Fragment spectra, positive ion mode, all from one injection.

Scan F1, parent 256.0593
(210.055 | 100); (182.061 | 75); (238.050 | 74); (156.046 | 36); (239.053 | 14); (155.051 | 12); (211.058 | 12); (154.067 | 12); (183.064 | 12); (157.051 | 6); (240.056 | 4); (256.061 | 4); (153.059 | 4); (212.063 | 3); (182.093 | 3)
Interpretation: C14H10NO4+; most likely C14H9NO4 as [M+H]+. No structure assigned. Confidence 0.94. Observed at 9.6 min.
Fragment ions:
- 154.067: C11H8N+
- 155.051: C11H7O+
- 156.046: C10H6NO+
- 182.061: C12H8NO+
- 210.055: C13H8NO2+
- 238.050: C14H8NO3+
- 256.061: C14H10NO4+ (precursor)

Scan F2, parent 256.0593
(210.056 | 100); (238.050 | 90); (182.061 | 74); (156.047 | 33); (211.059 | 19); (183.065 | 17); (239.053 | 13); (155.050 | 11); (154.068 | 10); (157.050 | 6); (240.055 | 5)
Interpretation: C14H10NO4+; most likely C14H9NO4 as [M+H]+. No structure assigned. Confidence 0.94. Observed at 9.7 min.
Fragment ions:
- 155.050: C11H7O+
- 156.047: C10H6NO+
- 182.061: C12H8NO+
- 210.056: C13H8NO2+
- 238.050: C14H8NO3+

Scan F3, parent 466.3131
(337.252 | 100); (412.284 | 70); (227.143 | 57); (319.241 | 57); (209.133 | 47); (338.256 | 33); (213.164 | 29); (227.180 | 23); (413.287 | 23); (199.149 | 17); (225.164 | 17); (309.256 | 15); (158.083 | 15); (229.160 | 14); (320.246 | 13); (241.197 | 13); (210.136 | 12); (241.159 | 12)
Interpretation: Level 3: C26H43NO6 | [M+H]+ | glycocholic acid or isomer | C12(C)CCC(O)CC1CC(O)C1C2CC(O)C2(C)C(C(C)CCC(=O)NCC(=O)O)CCC12 Ambiguous: glycohyocholic acid (CC(CCC(=O)NCC(=O)O)C1CCC2C3C(O)C(O)C4CC(O)CCC4(C)C3CCC12C) fits too. Observed at 9.9 min.
Fragment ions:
- 158.083: C7H12NO3+
- 199.149: C15H19+
- 209.133: C16H17+
- 213.164: C16H21+
- 225.164: C17H21+
- 227.143: C16H19O+
- 229.160: C16H21O+
- 241.159: C17H21O+
- 241.197: C18H25+
- 309.256: C23H33+
- 319.241: C24H31+
- 337.252: C24H33O+
- 412.284: C26H38NO3+

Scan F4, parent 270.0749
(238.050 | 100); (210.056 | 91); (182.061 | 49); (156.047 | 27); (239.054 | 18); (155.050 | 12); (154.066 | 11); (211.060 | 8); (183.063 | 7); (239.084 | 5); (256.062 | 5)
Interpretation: C15H12NO4+; most likely C15H11NO4 as [M+H]+. No structure assigned. Confidence 0.93. Observed at 10.7 min.
Possible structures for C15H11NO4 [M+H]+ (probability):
- COC(=O)c1cccc2oc(-c3ccccc3O)nc12 (0.21)
- Mycemycin A, COC(=O)c1cccc2c1NC(=O)c1ccccc1O2 (0.03)
- something else (0.76)
Fragment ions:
- 154.066: C11H8N+
- 155.050: C11H7O+
- 156.047: C10H6NO+
- 182.061: C12H8NO+
- 210.056: C13H8NO2+
- 238.050: C14H8NO3+
- 256.062: C14H10NO4+

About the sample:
Species: Streptomyces
Acquired on: Bruker maXis ESI Quadrupole TOF
Material: agar culture extract
Extract: methanol, solid phase extraction
Medium: YPM agar
Repository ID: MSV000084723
